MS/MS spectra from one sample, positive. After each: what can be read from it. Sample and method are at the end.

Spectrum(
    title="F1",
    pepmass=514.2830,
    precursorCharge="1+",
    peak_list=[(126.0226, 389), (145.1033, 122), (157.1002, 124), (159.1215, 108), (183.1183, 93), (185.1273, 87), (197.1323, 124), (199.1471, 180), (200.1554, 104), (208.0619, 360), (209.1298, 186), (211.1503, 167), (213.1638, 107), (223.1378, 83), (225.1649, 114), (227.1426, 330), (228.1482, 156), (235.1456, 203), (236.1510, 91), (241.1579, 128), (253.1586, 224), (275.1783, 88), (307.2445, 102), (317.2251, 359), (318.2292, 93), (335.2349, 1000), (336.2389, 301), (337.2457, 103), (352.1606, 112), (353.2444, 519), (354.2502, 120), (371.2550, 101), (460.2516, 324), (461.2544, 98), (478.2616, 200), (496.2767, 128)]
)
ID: Likely formula C26H43NO7S ([M+H]+, ion C26H44NO7S+). Class: Steroids and steroid derivatives. tR 4.1 min.
Candidates for C26H43NO7S [M+H]+, with the chance of each: 7-oxo-taurodeoxycholate, CC(CCC(=O)NCCS(=O)(=O)O)C1CCC2C3C(=O)CC4CC(O)CCC4(C)C3CC(O)C12C 49%; CC(CCC(=O)NCCS(=O)(=O)O)C1CCC23C4C(CC(O)C12C)C1(C)CCC(O)CC1CC43O 3%; not listed 48%
Peak assignments: 126.0226 C2H8NO3S+; 145.1033 C8H17S+; 157.1002 C12H13+; 159.1215 C9H19S+; 183.1183 C14H15+; 197.1323 C15H17+; 199.1471 C15H19+; 213.1638 C16H21+; 223.1378 C10H23O3S+; 225.1649 C17H21+; 227.1426 C16H19O+; 241.1579 C17H21O+; 253.1586 C18H21O+; 275.1783 C21H23+; 317.2251 C24H29+; 335.2349 C24H31O+; 352.1606 C18H26NO4S+; 353.2444 C24H33O2+; 371.2550 C24H35O3+; 460.2516 C26H38NO4S+ loss of 3 H2O; 478.2616 C26H40NO5S+ loss of 2 H2O; 496.2767 C26H42NO6S+ loss of H2O

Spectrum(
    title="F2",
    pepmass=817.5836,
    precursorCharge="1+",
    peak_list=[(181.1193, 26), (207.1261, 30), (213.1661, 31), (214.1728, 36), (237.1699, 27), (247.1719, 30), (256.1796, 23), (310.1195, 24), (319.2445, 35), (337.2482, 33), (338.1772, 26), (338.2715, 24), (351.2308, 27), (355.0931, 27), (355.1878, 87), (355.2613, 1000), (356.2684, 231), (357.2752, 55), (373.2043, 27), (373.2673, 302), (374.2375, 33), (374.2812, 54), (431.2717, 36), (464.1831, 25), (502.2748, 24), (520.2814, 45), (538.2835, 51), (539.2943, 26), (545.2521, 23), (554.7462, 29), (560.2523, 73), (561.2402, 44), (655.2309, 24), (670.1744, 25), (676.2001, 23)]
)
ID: Ion formula C48H81O10+; adduct and structure open. tR 4.4 min.
Candidates for C24H40O5 [2M+H]+, with the chance of each: cholic acid, CC(CCC(=O)O)C1CCC2C3C(O)CC4CC(O)CCC4(C)C3CC(O)C12C 30%; not listed 70%
Peak assignments: 355.1878 C22H27O4+; 355.2613 C24H35O2+

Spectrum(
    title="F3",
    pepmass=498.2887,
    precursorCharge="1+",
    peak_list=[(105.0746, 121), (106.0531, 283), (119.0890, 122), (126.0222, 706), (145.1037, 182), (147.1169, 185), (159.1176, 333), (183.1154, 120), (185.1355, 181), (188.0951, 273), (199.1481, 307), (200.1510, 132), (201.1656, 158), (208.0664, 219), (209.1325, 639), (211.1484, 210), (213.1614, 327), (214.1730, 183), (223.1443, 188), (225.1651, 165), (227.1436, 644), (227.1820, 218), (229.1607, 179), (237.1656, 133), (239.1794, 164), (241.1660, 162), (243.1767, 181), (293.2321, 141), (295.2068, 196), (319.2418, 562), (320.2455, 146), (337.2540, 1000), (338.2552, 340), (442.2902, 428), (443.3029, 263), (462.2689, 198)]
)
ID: Ion formula C26H44NO6S+; adduct and structure open. Class: Steroids and steroid derivatives. tR 4.4 min.
Peak assignments: 105.0746 C5H13S+; 119.0890 C6H15S+; 126.0222 C2H8NO3S+; 145.1037 C8H17S+; 147.1169 C11H15+; 159.1176 C12H15+; 183.1154 C14H15+; 185.1355 C11H21S+; 199.1481 C15H19+; 208.0664 C7H14NO4S+; 209.1325 C16H17+; 211.1484 C16H19+; 227.1436 C16H19O+; 239.1794 C18H23+; 295.2068 C18H31OS+; 319.2418 C24H31+; 462.2689 C26H40NO4S+ loss of 2 H2O

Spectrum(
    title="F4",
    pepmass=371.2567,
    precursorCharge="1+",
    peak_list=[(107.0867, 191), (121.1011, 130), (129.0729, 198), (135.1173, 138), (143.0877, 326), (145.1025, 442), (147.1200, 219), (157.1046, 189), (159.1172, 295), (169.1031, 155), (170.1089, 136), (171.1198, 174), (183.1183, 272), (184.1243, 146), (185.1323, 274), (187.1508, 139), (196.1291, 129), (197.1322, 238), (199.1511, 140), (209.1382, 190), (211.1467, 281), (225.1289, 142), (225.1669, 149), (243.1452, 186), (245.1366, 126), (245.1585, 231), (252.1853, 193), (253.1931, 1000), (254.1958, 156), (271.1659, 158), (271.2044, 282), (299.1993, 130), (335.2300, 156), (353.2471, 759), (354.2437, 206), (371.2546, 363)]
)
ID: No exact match. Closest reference: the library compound, CC(CCC(=O)O)C1C(O)CC2C3C(O)CC4CC(O)CCC4(C)C3CCC21C ([M+H-2H2O]+ 373.2737), shifted by -2.0157 (-H2). That gives C24H35O3+. The formula is firmer than the structure. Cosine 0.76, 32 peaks. tR 4.5 min.
Peak assignments: 107.0867 C8H11+; 121.1011 C9H13+; 135.1173 C10H15+; 145.1025 C11H13+; 159.1172 C12H15+; 169.1031 C13H13+; 183.1183 C14H15+; 185.1323 C14H17+; 197.1322 C15H17+; 211.1467 C16H19+; 225.1289 C16H17O+; 253.1931 C19H25+; 353.2471 C24H33O2+ loss of H2O; 371.2546 precursor

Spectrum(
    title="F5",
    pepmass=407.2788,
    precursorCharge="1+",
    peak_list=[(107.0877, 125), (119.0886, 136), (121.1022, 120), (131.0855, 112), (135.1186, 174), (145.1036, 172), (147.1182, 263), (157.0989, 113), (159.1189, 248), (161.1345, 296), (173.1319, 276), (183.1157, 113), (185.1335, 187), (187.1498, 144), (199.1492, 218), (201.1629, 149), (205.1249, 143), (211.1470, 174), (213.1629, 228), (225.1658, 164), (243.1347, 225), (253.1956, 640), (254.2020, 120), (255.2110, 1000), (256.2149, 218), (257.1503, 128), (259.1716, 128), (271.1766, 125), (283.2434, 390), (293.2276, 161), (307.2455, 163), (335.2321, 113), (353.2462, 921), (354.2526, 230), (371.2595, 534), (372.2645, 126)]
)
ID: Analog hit: a known compound | CC(C=CC(=O)O)C1CCC2C3C(O)CC4CC(O)CCC4(C)C3CCC12C | [M+H]+ | delta +15.9949 | +O. Ion C24H39O5+, neutral C24H38O5. The link is tentative. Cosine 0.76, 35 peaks. tR 4.5 min.
Peak assignments: 121.1022 C9H13+; 131.0855 C10H11+; 135.1186 C10H15+; 147.1182 C11H15+; 173.1319 C13H17+; 185.1335 C14H17+; 187.1498 C14H19+; 199.1492 C15H19+; 201.1629 C15H21+; 211.1470 C16H19+; 213.1629 C16H21+; 255.2110 C19H27+; 259.1716 C17H23O2+; 353.2462 C24H33O2+ loss of 3 H2O; 371.2595 C24H35O3+ loss of 2 H2O

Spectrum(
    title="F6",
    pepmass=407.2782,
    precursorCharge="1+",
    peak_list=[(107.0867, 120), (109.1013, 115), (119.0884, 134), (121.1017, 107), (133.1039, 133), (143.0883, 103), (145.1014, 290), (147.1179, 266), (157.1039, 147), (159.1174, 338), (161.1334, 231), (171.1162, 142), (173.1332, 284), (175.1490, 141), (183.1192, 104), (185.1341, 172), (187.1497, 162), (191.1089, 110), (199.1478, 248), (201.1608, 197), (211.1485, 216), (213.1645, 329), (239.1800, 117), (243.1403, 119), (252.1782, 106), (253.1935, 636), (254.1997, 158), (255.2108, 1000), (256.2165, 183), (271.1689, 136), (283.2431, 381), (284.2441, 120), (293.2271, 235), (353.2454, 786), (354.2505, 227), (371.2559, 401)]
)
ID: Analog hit: a known compound | COC(=O)C(C)=CCCC(C)C1CCC2C3C(O)CC4CC(O)CCC4(C)C3CC(O)C12C | [M+H]+ | delta -56.0626 | -C4H8. Ion C24H39O5+, neutral C24H38O5. The scaffold is a hypothesis. tR 4.5 min.
Peak assignments: 107.0867 C8H11+; 109.1013 C8H13+; 121.1017 C9H13+; 145.1014 C11H13+; 147.1179 C11H15+; 159.1174 C12H15+; 161.1334 C12H17+; 171.1162 C13H15+; 173.1332 C13H17+; 175.1490 C13H19+; 185.1341 C14H17+; 187.1497 C14H19+; 199.1478 C15H19+; 211.1485 C16H19+; 213.1645 C16H21+; 255.2108 C19H27+; 293.2271 C22H29+; 353.2454 C24H33O2+ loss of 3 H2O; 371.2559 C24H35O3+ loss of 2 H2O

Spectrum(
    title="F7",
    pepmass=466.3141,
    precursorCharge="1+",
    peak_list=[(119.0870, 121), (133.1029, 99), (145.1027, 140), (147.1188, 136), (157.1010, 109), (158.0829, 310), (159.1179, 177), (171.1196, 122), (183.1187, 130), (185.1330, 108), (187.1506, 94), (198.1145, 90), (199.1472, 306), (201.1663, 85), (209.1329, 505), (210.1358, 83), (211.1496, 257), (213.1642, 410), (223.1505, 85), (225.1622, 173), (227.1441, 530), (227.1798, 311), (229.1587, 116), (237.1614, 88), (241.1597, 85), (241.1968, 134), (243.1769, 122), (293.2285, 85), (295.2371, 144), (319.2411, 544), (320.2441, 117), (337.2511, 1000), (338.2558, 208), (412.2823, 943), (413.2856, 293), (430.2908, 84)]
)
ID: glycocholic acid, C26H43NO6, [M+H]+, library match (level 2). SMILES CC(CCC(=O)NCC(=O)O)C1CCC2C3C(O)CC4CC(O)CCC4(C)C3CC(O)C12C. tR 4.5 min.
Peak assignments: 119.0870 C9H11+; 133.1029 C10H13+; 145.1027 C11H13+; 147.1188 C11H15+; 157.1010 C12H13+; 158.0829 C7H12NO3+; 159.1179 C12H15+; 183.1187 C14H15+; 185.1330 C14H17+; 199.1472 C15H19+; 209.1329 C16H17+; 211.1496 C16H19+; 213.1642 C16H21+; 223.1505 C17H19+; 225.1622 C17H21+; 227.1441 C16H19O+; 227.1798 C17H23+; 229.1587 C16H21O+; 241.1597 C17H21O+; 241.1968 C18H25+; 243.1769 C17H23O+; 319.2411 C24H31+; 337.2511 C24H33O+

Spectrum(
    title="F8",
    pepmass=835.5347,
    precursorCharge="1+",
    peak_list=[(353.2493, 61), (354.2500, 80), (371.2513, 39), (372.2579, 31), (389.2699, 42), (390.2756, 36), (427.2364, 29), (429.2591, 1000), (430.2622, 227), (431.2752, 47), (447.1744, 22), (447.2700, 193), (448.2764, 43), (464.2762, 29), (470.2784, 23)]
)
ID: Ion formula C48H76NaO10+; adduct and structure open. tR 4.7 min.

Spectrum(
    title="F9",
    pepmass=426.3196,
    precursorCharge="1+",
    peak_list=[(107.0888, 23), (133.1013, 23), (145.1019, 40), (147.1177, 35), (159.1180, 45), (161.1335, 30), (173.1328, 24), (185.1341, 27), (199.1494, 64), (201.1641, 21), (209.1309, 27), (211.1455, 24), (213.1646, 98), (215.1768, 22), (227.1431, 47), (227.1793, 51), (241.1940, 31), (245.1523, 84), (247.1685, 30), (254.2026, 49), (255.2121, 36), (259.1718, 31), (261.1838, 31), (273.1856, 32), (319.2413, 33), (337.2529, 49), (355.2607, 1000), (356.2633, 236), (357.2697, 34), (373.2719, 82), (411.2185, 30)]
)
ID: C24H40O5, [M+NH4]+: cholic acid or an isomer (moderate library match). CC(CCC(=O)O)C1CCC2C3C(O)CC4CC(O)CCC4(C)C3CC(O)C12C. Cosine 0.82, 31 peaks. tR 4.9 min.
Peak assignments: 133.1013 C10H13+; 145.1019 C11H13+; 147.1177 C11H15+; 159.1180 C12H15+; 161.1335 C12H17+; 173.1328 C13H17+; 185.1341 C14H17+; 199.1494 C15H19+; 201.1641 C15H21+; 213.1646 C16H21+; 227.1431 C16H19O+; 227.1793 C17H23+; 337.2529 C24H33O+ loss of H11NO4; 355.2607 C24H35O2+ loss of H9NO3; 373.2719 C24H37O3+ loss of 2 H2O + NH3

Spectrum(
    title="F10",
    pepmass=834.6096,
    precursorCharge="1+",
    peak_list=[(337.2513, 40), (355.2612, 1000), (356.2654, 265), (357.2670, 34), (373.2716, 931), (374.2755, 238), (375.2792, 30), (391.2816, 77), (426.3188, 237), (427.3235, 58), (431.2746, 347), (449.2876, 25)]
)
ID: Ion formula C48H84NO10+; adduct and structure open. tR 5.0 min.
Peak assignments: 355.2612 C24H35O2+; 373.2716 C24H37O3+; 391.2816 C24H39O4+; 431.2746 C33H35+

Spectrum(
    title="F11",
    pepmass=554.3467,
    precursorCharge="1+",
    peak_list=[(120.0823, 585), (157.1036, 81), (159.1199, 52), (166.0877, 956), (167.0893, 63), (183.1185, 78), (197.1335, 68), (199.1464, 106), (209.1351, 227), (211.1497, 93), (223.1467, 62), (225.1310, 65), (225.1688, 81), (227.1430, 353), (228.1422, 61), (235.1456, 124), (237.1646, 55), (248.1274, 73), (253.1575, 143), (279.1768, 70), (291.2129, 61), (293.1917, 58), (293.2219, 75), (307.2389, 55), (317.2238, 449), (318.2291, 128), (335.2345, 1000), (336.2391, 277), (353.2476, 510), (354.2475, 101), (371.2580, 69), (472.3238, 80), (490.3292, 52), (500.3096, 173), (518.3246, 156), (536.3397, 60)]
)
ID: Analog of Phe-CA (CC(CCC(=O)NC(Cc1ccccc1)C(=O)O)C1CCC2C3C(O)CC4CC(O)CCC4(C)C3CC(O)C12C); mass difference -2.0157, -H2. That gives C33H47NO6 ([M+H]+). Most simply two fewer hydrogens (one more ring or double bond), position undetermined. The link is tentative. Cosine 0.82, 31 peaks. tR 5.0 min.
Peak assignments: 120.0823 C8H10N+; 166.0877 C9H12NO2+; 183.1185 C14H15+; 197.1335 C15H17+; 199.1464 C15H19+; 211.1497 C16H19+; 223.1467 C17H19+; 227.1430 C16H19O+; 237.1646 C18H21+; 248.1274 C14H18NO3+; 253.1575 C18H21O+; 291.2129 C22H27+; 293.1917 C21H25O+; 317.2238 C24H29+; 335.2345 C24H31O+; 353.2476 C24H33O2+

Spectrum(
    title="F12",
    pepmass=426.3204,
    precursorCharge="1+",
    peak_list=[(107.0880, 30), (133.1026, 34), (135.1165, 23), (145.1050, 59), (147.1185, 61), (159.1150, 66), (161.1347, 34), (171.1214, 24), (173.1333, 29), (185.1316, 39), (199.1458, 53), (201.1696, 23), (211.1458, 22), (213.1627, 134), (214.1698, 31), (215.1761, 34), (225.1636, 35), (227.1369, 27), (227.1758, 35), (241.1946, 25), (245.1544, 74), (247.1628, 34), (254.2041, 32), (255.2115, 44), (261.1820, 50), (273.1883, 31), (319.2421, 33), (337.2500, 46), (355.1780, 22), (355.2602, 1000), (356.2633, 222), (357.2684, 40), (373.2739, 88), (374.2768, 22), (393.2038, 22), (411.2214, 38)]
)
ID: [M+NH4]+ of C24H40O5: cholic acid, CC(CCC(=O)O)C1CCC2C3C(O)CC4CC(O)CCC4(C)C3CC(O)C12C, or an isomer much like it. tR 5.0 min.
Candidates for C24H40O5 [M+NH4]+, with the chance of each: cholic acid, CC(CCC(=O)O)C1CCC2C3C(O)CC4CC(O)CCC4(C)C3CC(O)C12C 44%; Muricholic acid, CC(CCC(=O)O)C1CCC2C3C(O)C(O)C4CC(O)CCC4(C)C3CCC12C 10%; CC(CCC(=O)O)C1C(O)CC2C3C(O)CC4CCCCC4(C)C3CC(O)C21C 7%; CC(CCC(=O)O)C1CC(O)C2C3CCC4CC(O)CCC4(C)C3C(O)CC12C 5%; 1,3,12-Trihydroxycholan-24-oic acid, CC(CCC(=O)O)C1CCC2C3CCC4CC(O)CC(O)C4(C)C3CC(O)C12C 4%; not listed 30%
Peak assignments: 147.1185 C11H15+; 213.1627 C16H21+; 337.2500 C24H33O+ loss of H11NO4; 355.2602 C24H35O2+ loss of H9NO3; 373.2739 C24H37O3+ loss of 2 H2O + NH3

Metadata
Source given for the study: animalia
Instrument: maXis
Preparation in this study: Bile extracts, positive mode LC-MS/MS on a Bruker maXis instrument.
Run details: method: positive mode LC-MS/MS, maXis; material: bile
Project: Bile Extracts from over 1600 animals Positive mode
